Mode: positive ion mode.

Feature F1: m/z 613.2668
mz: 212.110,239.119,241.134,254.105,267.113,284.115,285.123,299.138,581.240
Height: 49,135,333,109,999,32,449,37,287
Likely formula C34H36N4O7 ([M+H]+, ion C34H37N4O7+). Class: Tetrapyrroles and derivatives. It comes off at 8.1 min.

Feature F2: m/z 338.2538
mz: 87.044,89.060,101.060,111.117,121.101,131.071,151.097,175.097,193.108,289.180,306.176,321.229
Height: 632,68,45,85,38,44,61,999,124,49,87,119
Likely formula C16H32O6 ([M+NH4]+, ion C16H36NO6+). It comes off at 8.1 min.

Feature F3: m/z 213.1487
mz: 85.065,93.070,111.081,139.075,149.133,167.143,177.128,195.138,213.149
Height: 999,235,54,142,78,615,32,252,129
Fragment formulas: 195.138 C12H19O2+, 167.143 C11H19O+, 93.070 C7H9+, 85.065 C5H9O+. Composition C12H21O3+; not identified further. It comes off at 8.2 min.

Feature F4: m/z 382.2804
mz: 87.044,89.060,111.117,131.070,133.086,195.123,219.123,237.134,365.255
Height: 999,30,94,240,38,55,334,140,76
Likely formula C18H36O7 ([M+NH4]+, ion C18H40NO7+). It comes off at 8.2 min.

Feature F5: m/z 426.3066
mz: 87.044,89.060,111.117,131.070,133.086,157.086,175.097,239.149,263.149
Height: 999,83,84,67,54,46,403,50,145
Likely formula C20H40O8 ([M+NH4]+, ion C20H44NO8+). It comes off at 8.3 min.

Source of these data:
Organism: Pseudo-nitzschia delicatissima
Acquired on: Q-Exactive
Preparation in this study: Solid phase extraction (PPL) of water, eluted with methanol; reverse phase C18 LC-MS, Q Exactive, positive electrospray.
Extract: filtered (DOM)
Material: culture dissolved organic matter
Data set: Pseudonitzschia Metabolomes
Repository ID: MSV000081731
